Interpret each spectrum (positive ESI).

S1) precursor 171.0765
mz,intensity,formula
130.050,100,C5H8NO3+ loss of C2H3N
84.044,61,C4H6NO+ loss of C3H5NO2
130.087,16,
74.024,13,C2H4NO2+ loss of C5H7NO
131.054,6,
84.081,5,C5H10N+ loss of C2HNO3
86.096,3,
85.028,3,
85.048,2,
148.019,2,
89.071,2,
Call: Composition C7H11N2O3+; not identified further. (p = 1.00). Eluted at 3.8 min.

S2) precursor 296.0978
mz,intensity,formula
162.076,100,C6H12NO4+ loss of C4H6O5
72.045,34,C3H6NO+
86.097,32,C5H12N+
60.045,21,C2H6NO+
70.065,19,C4H8N+
84.045,17,C4H6NO+
144.066,17,C6H10NO3+ loss of C4H8O6
126.055,7,C6H8NO2+ loss of C4H10O7
85.028,7,C4H5O2+
227.050,6,
254.168,6,
163.080,6,
96.044,4,C5H6NO+
212.104,4,
Call: Ion C10H18NO9+, likely [M+H]+ of C10H17NO9; structure open. (p = 0.96). Eluted at 3.8 min.
Structure candidates for C10H17NO9 [M+H]+, most likely first: malyl alpha-glucosaminide, NC1C(OC(CC(=O)O)C(=O)O)OC(CO)C(O)C1O, p=44%; NC1C(OC(=O)C(O)CC(=O)O)OC(CO)C(O)C1O, p=7%; other, p=49%

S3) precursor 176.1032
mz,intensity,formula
159.076,100,C6H11N2O3+ loss of NH3
113.071,49,C5H9N2O+ loss of CH5NO2
70.065,39,C4H8N+ loss of C2H6N2O3
145.056,28,
115.087,19,C5H11N2O+ loss of CH3NO2
88.039,17,C3H6NO2+ loss of C3H8N2O
135.048,13,
74.024,12,C2H4NO2+ loss of C4H10N2O
89.043,12,
134.045,11,
114.055,10,C5H8NO2+ loss of CH6N2O
136.050,10,
116.071,9,C5H10NO2+ loss of CH4N2O
160.080,8,
Call: Ion C6H14N3O3+, likely [M+H]+ of C6H13N3O3; structure open. (p = 0.99). Eluted at 3.9 min.
Structure candidates for C6H13N3O3 [M+H]+, most likely first: Citrulline, NC(=O)NCCCC(N)C(=O)O, p=47%; other, p=53%

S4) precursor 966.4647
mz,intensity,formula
195.113,100,C10H15N2O2+
138.055,61,C7H8NO2+
129.103,55,C6H13N2O+
126.055,41,C6H8NO2+
144.066,40,C6H10NO3+
84.081,27,C5H10N+
168.066,17,C8H10NO3+
116.071,11,C5H10NO2+
204.088,10,
381.653,6,
196.117,6,
703.746,6,
84.045,6,C4H6NO+
960.728,6,
Call: [M+H]+ of C39H67N9O19: (NAG)(NAM)-AqKAA, CC(=O)NC1C(OC2C(CO)OC(O)C(NC(C)=O)C2OC(C)C(=O)NC(C)C(=O)NC(CCC(=O)NC(CCCCN)C(=O)NC(C)C(=O)NC(C)C(=O)O)C(N)=O)OC(CO)C(O)C1O, or an isomer much like it. (p = 0.92). Eluted at 3.9 min.

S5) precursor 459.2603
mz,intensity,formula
70.065,100,C4H8N+
169.134,41,C9H17N2O+
263.139,33,C14H19N2O3+ loss of C10H16N2O2
197.129,32,C10H17N2O2+
360.192,29,C19H26N3O4+ loss of C5H9NO
72.081,15,C4H10N+
98.060,9,C5H8NO+
126.055,8,C6H8NO2+
361.195,7,
264.143,5,
459.260,5,precursor
229.155,4,
198.133,4,
71.069,4,
Call: Ion C24H35N4O5+, likely [M+H]+ of C24H34N4O5; structure open. Likely class: Polypeptides. (p = 1.00). Eluted at 4.0 min.
Structure candidates for C24H34N4O5 [M+H]+, most likely first: CC(C)C(N)C(=O)N1CCCC1C(=O)N1CCCC1C(=O)NC(Cc1ccccc1)C(=O)O (in silico), p=22%; other, p=78%

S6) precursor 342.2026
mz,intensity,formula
118.087,100,C5H12NO2+
72.081,79,C4H10N+
197.129,48,C10H17N2O2+ loss of C6H11NO3
86.096,30,C5H12N+
70.065,22,C4H8N+
84.045,20,C4H6NO+
245.128,7,C14H17N2O2+ loss of C2H11NO3
129.066,6,C5H9N2O2+
116.071,6,C5H10NO2+
55.055,5,C4H7+
225.123,4,C11H17N2O3+ loss of C5H11NO2
69.070,4,
315.122,4,
65.904,4,
Call: Composition C16H28N3O5+; not identified further. (p = 1.00). Eluted at 4.0 min.
Structure candidates, most likely first: Glu-Ile-Val, CCC(C)C(NC(=O)C(N)CCC(=O)O)C(=O)NC(C(=O)O)C(C)C as [M+H-H2O]+, p=11%; CCC(C)C(NC(=O)C1CCC(=O)N1)C(=O)NC(C(=O)O)C(C)C as [M+H]+ (in silico), p=9%; other, p=80%

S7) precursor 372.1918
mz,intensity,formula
201.139,100,C13H17N2+ loss of C7H9NO4
132.081,84,C9H10N+
257.128,53,C15H17N2O2+ loss of C5H9NO2
128.071,53,C6H10NO2+
229.134,38,C14H17N2O+ loss of C6H9NO3
275.139,19,C15H19N2O3+ loss of C5H7NO
84.081,19,C5H10N+
70.065,18,C4H8N+
202.143,12,
372.192,12,precursor
258.132,9,
133.085,8,
230.137,6,
120.081,5,C8H10N+
Call: Ion C20H26N3O4+, likely [M+H]+ of C20H25N3O4; structure open. Likely class: Carboxylic acids and derivatives. (p = 0.97). Eluted at 4.0 min.

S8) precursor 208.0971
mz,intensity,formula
120.081,100,C8H10N+ phenylalanine immonium
166.086,31,C9H12NO2+ loss of C2H2O
162.091,16,C10H12NO+ loss of CH2O2
84.960,13,
121.084,9,
143.997,5,
167.090,3,
125.987,3,
167.013,3,
102.970,2,
Call: Neutral formula C11H13NO3 ([M+H]+); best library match N-acetylphenylalanine, SMILES CC(=O)NC(Cc1ccccc1)C(=O)O. Eluted at 4.1 min.

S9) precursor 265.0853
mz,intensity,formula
171.077,100,C7H11N2O3+ loss of C2H6O2S
150.059,91,C5H12NO2S+ loss of C4H5NO3
104.053,79,C4H10NS+ loss of C5H7NO5
70.029,72,C3H4NO+ loss of C6H13NO4S
133.032,51,C5H9O2S+ loss of C4H8N2O3
219.080,49,C8H15N2O3S+ loss of CH2O2
265.085,43,precursor
74.024,22,C2H4NO2+ loss of C7H13NO3S
56.050,19,C3H6N+
154.050,14,C7H8NO3+ loss of C2H9NO2S
120.081,11,C8H10N+ loss of CH7NO5S
144.066,10,C6H10NO3+ loss of C3H7NO2S
217.082,8,C8H13N2O5+ loss of CH4S
172.080,7,
Call: Ion C9H17N2O5S+, likely [M+H]+ of C9H16N2O5S; structure open. (p = 1.00). Eluted at 4.1 min.
Structure candidates for C9H16N2O5S [M+H]+, most likely first: CSCCC(NC(=O)CC(N)C(=O)O)C(=O)O, p=57%; other, p=43%

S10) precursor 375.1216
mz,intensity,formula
116.071,100,C5H10NO2+
70.065,55,C4H8N+
229.155,34,C11H21N2O3+ loss of C4H2O4S
61.011,21,C2H5S+
232.064,17,C9H14NO4S+ loss of C6H9NO3
120.081,10,C8H10N+
86.097,9,C5H12N+
217.134,6,C13H17N2O+ loss of C2H6O6S
75.027,5,C3H7S+
117.074,5,
186.059,4,C8H12NO2S+ loss of C7H11NO5
184.061,4,
245.129,3,
327.121,3,
Call: Ion C15H23N2O7S+, likely [M+H]+ of C15H22N2O7S; structure open. Likely class: Carboxylic acids and derivatives. (p = 0.98). Eluted at 4.3 min.
Structure candidates for C15H22N2O7S [M+H]+, most likely first: CSCCC(NC(=O)C(=O)CCC(=O)O)C(=O)N1CCCC1C(=O)O (in silico), p=17%; other, p=83%

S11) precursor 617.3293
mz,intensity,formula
70.065,100,C4H8N+
183.150,96,C10H19N2O+
316.187,60,C14H26N3O5+
155.082,58,C7H11N2O2+
127.087,49,C6H11N2O+
211.144,48,C11H19N2O2+
120.081,21,C8H10N+
86.096,18,C5H12N+
217.134,17,C13H17N2O+
284.139,9,C16H18N3O2+
317.191,8,
184.153,7,
245.128,7,C14H17N2O2+
212.148,6,
Call: Composition C30H45N6O8+; not identified further. (p = 0.99). Eluted at 4.3 min.

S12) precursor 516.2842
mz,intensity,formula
215.139,100,C10H19N2O3+
70.065,75,C4H8N+
155.082,37,C7H11N2O2+
127.087,36,C6H11N2O+
120.081,12,C8H10N+
216.142,12,
302.150,7,C16H20N3O3+
362.206,3,
245.129,3,
86.097,3,
217.134,3,
72.081,2,
156.085,2,
Call: Ion C26H38N5O6+, likely [M+H]+ of C26H37N5O6; structure open. (p = 0.99). Eluted at 4.3 min.
Structure candidates for C26H37N5O6 [M+H]+, most likely first: CC(C)C(NC(=O)C1CCCN1C(=O)C(Cc1ccccc1)NC(=O)C1CCCN1C(=O)CN)C(=O)O (in silico), p=20%; other, p=80%

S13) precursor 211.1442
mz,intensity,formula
211.144,100,precursor
70.065,34,C4H8N+ loss of C7H11NO2
86.097,12,C5H12N+ loss of C6H7NO2
183.150,12,C10H19N2O+ loss of CO
130.087,6,
171.113,6,
88.953,4,
171.149,3,
114.092,3,C6H12NO+ loss of C5H7NO
195.077,3,
127.087,3,C6H11N2O+ loss of C5H8O
138.128,3,C9H16N+ loss of C2H3NO2
74.024,3,
147.025,2,
Call: Formula C11H18N2O2, ion [M+H]+. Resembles Cyclo(proline-leucine) (CC(C)CC1N=C(O)C2CCCN2C1=O) but not peak for peak; possibly an isomer. Possibly an in-source product of S11. Eluted at 4.3 min.

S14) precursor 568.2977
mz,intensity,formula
169.134,100,C9H17N2O+
70.065,100,C4H8N+
328.223,29,C16H30N3O4+
197.129,28,C10H17N2O2+
338.135,14,C15H20N3O6+
170.137,10,
409.208,8,C19H29N4O6+ loss of C7H13NO3
84.044,6,C4H6NO+
329.226,5,
437.203,5,C20H29N4O7+ loss of C6H13NO2
241.082,4,C10H13N2O5+
231.170,4,C11H23N2O3+
72.081,4,
71.069,4,
Call: Ion C26H42N5O9+, likely [M+H]+ of C26H41N5O9; structure open. (p = 0.99). Eluted at 4.3 min.
Structure candidates for C26H41N5O9 [M+H]+, most likely first: CC(C)CC(NC(=O)C(NC(=O)C1CCCN1C(=O)C(CCC(=O)O)NC(=O)C1CCC(=O)N1)C(C)C)C(=O)O (in silico), p=12%; other, p=88%

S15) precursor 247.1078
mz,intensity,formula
188.071,100,C11H10NO2+ (piece *C(Cc1c[nH]c2ccccc12)C(=O)O)
159.092,94,C10H11N2+ tryptophan immonium
201.103,82,C12H13N2O+ loss of CH2O2
130.066,28,C9H8N+ indolylmethyl (quinolinium)
205.098,23,C11H13N2O2+ loss of C2H2O
146.060,22,C9H8NO+ loss of C4H7NO2
187.087,14,C11H11N2O+ loss of C2H4O2
170.060,12,C11H8NO+ loss of C2H7NO2
132.081,11,C9H10N+ (piece *Cc1c[nH]c2ccccc12)
189.075,11,
160.095,10,
229.097,9,C13H13N2O2+ loss of H2O
202.107,8,
144.081,5,C10H10N+ loss of C3H5NO3
Call: N-Acetyltryptophan, C13H14N2O3, [M+H]+, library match (level 2). SMILES CC(O)=NC(Cc1c[nH]c2ccccc12)C(=O)O. Eluted at 4.4 min.

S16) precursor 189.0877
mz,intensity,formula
148.061,100,C5H10NO4+ loss of C2H3N
84.044,98,C4H6NO+ loss of C3H7NO3
130.050,95,C5H8NO3+ loss of C2H5NO
102.055,58,C4H8NO2+ loss of C3H5NO2
149.064,6,
131.054,6,
85.048,4,
103.058,3,
Call: Composition C7H13N2O4+; not identified further. (p = 1.00). Eluted at 4.4 min.

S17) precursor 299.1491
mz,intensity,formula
135.081,100,C9H11O+ loss of C6H12O5
69.034,89,C4H5O+
129.055,53,C6H9O3+ loss of C9H14O3
107.086,38,C8H11+ loss of C7H12O6
83.049,30,C5H7O+
147.065,29,C6H11O4+ loss of C9H12O2
111.044,25,C6H7O2+ loss of C9H16O4
165.076,20,C6H13O5+ loss of C9H10O
85.028,18,C4H5O2+
87.044,10,C4H7O2+
57.034,9,C3H5O+
103.039,9,C4H7O3+ loss of C11H16O3
136.084,5,
61.029,5,C2H5O2+
Call: Ion C15H23O6+, likely [M+H]+ of C15H22O6; structure open. (p = 0.98). Eluted at 4.5 min.
Structure candidates for C15H22O6 [M+H]+, most likely first: Cc1ccc(C2OCC(O)C(C(O)C(O)CO)O2)cc1C, p=14%; Cc1ccc(C2OC(CO)C(O)C(C(O)CO)O2)cc1C, p=11%; Cc1ccc(C2OCC(O)C(C(O)C(O)CO)O2)c(C)c1, p=5%; other, p=70%

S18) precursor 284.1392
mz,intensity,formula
130.066,100,C9H8N+ indolylmethyl (quinolinium)
284.139,21,precursor
170.060,11,C11H8NO+ loss of C5H10N2O
131.069,11,
132.081,6,C9H10N+ (piece *Cc1c[nH]c2ccccc12)
70.065,3,
159.092,3,C10H11N2+ tryptophan immonium
Call: [M+H]+ of cyclo(L-Trp-L-Pro) (C16H17N3O2); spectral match. O=C1NC(Cc2c[nH]c3ccccc23)C(=O)N2CCCC12. Eluted at 4.5 min.

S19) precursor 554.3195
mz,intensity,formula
70.065,100,C4H8N+
326.208,70,C16H28N3O4+
229.155,66,C11H21N2O3+
86.097,26,C5H12N+
327.211,15,
183.150,6,C10H19N2O+
201.124,6,C9H17N2O3+
195.113,6,C10H15N2O2+
116.071,5,C5H10NO2+
230.158,5,
445.494,5,
72.081,5,C4H10N+
262.806,5,
372.364,5,
Call: Ion C26H44N5O8+, likely [M+H]+ of C26H43N5O8; structure open. (p = 0.98). Eluted at 4.6 min.
Structure candidates for C26H43N5O8 [M+H]+, most likely first: CCC(C)C(NC(=O)C1CCCN1C(=O)C1CCCN1C(=O)C(NC(=O)C(N)CC(=O)O)C(C)CC)C(=O)O (in silico), p=11%; other, p=89%

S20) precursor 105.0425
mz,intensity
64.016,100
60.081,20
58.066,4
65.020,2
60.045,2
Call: Not annotated. Eluted at 4.6 min.

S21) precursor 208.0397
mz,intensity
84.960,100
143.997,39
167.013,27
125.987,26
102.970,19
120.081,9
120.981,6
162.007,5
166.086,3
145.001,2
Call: Not annotated. Eluted at 4.6 min.

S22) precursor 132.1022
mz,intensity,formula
86.097,100,C5H12N+ loss of CH2O2
70.065,17,C4H8N+ loss of C2H6O2
74.024,15,C2H4NO2+ loss of C4H10
116.071,10,C5H10NO2+ loss of CH4
88.039,9,C3H6NO2+ loss of C3H8
87.055,7,
87.100,5,
51.058,4,
69.070,4,
132.102,4,precursor
116.034,2,
86.060,2,
Call: Composition C6H14NO2+; not identified further. Possibly formed in the source. (p = 1.00). Eluted at 4.7 min.

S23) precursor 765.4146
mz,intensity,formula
70.065,100,C4H8N+
86.097,50,C5H12N+
248.124,20,C9H18N3O5+
183.150,18,C10H19N2O+
555.313,18,
126.055,10,C6H8NO2+
195.114,8,C10H15N2O2+
308.197,6,C16H26N3O3+
147.076,6,C5H11N2O3+
482.912,6,
675.346,5,C31H47N8O9+ loss of C4H10O2
409.244,5,
528.510,5,
130.050,5,C5H8NO3+
Call: Ion C35H57N8O11+, likely [M+H]+ of C35H56N8O11; structure open. (p = 0.93). Eluted at 4.7 min.

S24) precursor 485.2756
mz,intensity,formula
201.139,100,C13H17N2+
132.081,74,C9H10N+
257.129,58,C15H17N2O2+
229.134,43,C14H17N2O+
241.155,23,C12H21N2O3+
202.143,15,
70.065,14,C4H8N+
84.081,13,C5H10N+
258.132,11,
133.085,4,
230.137,4,
373.328,4,
242.158,4,
388.221,3,
Call: Ion C26H37N4O5+, likely [M+H]+ of C26H36N4O5; structure open. Likely class: Carboxylic acids and derivatives. (p = 0.93). Eluted at 4.9 min.

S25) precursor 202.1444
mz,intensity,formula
86.097,100,C5H12N+ loss of C5H8O3
132.102,58,C6H14NO2+ loss of C4H6O
71.049,27,C4H7O+ loss of C6H13NO2
161.092,16,
156.139,13,C9H18NO+ loss of CH2O2
90.055,8,C3H8NO2+ loss of C7H12O
87.100,7,
133.106,4,
139.983,3,
Call: Ion C10H20NO3+, likely [M+H]+ of C10H19NO3; structure open. (p = 0.98). Eluted at 5.0 min.

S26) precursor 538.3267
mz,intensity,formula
215.139,100,C10H19N2O3+
70.065,66,C4H8N+
86.096,27,C5H12N+
216.143,6,
112.051,5,C4H6N3O+
169.134,5,C9H17N2O+
485.439,4,
515.086,3,
373.450,3,
475.984,3,
268.999,3,
72.081,3,
334.870,3,
255.218,3,
Call: Ion C26H44N5O7+, likely [M+H]+ of C26H43N5O7; structure open. (p = 0.96). Eluted at 5.0 min.

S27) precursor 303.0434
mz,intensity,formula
241.043,100,C13H9N2OS+ loss of CH2O3
303.043,40,precursor
285.033,22,C14H9N2O3S+ loss of H2O
239.027,21,C13H7N2OS+ loss of CH2O2 + H2O
208.064,21,C13H8N2O+•
242.047,16,
160.022,14,C9H6NS+ loss of C5H5NO4
213.049,12,C12H9N2S+ loss of C2H2O4
172.022,11,C10H6NS+ loss of C4H5NO4
214.032,5,C12H8NOS+ loss of C2H3NO3
200.017,5,C11H6NOS+ loss of C3H5NO3
195.056,4,C12H7N2O+ loss of C2H4O3S
201.025,4,
286.036,3,
Call: Ion C14H11N2O4S+, likely [M+H]+ of C14H10N2O4S; structure open. (p = 0.99). Eluted at 5.1 min.

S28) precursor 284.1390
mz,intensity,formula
136.100,100,C8H12N2+•
245.129,49,C14H17N2O2+ loss of C2HN
137.108,46,C8H13N2+ loss of C8H5NO2
266.129,43,C16H16N3O+ loss of H2O
284.139,33,precursor
137.103,7,
241.043,6,
86.961,5,
239.028,5,
Call: Formula only (level 4): C16H17N3O2, [M+H]+. Eluted at 5.1 min.

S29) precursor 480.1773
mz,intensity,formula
480.177,100,precursor
367.094,73,C14H20N2NaO6S+ loss of C6H11NO
368.097,8,
138.053,8,C5H9NNaO2+
70.066,7,C4H8N+
457.091,6,
440.779,6,
189.900,6,
108.876,6,
270.042,6,
381.954,6,
207.004,5,
178.974,5,
209.033,5,
Call: Ion C20H31N3NaO7S+, likely [M+Na]+ of C20H31N3O7S; structure open. This ion alone may not settle the call. (p = 0.92). Eluted at 5.1 min.

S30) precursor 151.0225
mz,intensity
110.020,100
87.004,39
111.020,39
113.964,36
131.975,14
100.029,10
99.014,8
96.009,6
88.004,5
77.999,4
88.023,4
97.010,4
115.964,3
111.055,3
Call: Not annotated. Eluted at 5.3 min.

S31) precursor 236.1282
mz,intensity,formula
120.081,100,C8H10N+ phenylalanine immonium
166.086,70,C9H12NO2+ (piece *NC(Cc1ccccc1)C(=O)O)
121.084,13,
71.049,7,C4H7O+ (piece *C(=O)CCC)
197.129,6,
167.090,6,
172.978,5,
190.123,3,C12H16NO+ loss of CH2O2
Call: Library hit: Phe-C4:0; C13H17NO3; [M+H]+; CCCC(=O)NC(Cc1ccccc1)C(=O)O. Eluted at 5.3 min.

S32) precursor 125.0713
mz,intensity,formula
84.045,100,C4H6NO+ loss of C2H3N
84.081,47,
125.071,15,precursor
108.045,5,C6H6NO+ loss of NH3
85.076,5,
85.040,4,C3H5N2O+ loss of C3H4
56.050,2,
Call: Composition C6H9N2O+; not identified further. (p = 1.00). Eluted at 6.0 min.

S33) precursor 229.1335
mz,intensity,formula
229.134,100,precursor
159.092,10,C10H11N2+ loss of C4H6O
214.110,7,C13H14N2O+•
181.097,2,
81.045,1,C4H5N2+ loss of C10H12O
160.095,1,
86.097,1,C5H12N+ loss of C9H5NO
132.081,1,C9H10N+ loss of C5H7NO
215.114,1,
151.087,1,C8H11N2O+ loss of C6H6
201.139,1,C13H17N2+ loss of CO
Call: Ion C14H17N2O+, likely [M+H]+ of C14H16N2O; structure open. (p = 0.86). Eluted at 6.1 min.
Structure candidates for C14H16N2O [M+H]+, most likely first: 7-methoxy-1,2,3,4-tetrahydroacridin-9-amine, COc1ccc2nc3c(c(N)c2c1)CCCC3, p=18%; other, p=82%

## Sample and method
Source: Staphylococcus aureus
Instrument: Q Exactive
Preparation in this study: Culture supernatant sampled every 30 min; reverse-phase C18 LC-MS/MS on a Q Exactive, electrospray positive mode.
Run details: strain: USA300; material: culture supernatant; time: 210 min; medium: RPMI + 10% LB; method: C18 reverse phase, positive ESI, Q Exactive
Data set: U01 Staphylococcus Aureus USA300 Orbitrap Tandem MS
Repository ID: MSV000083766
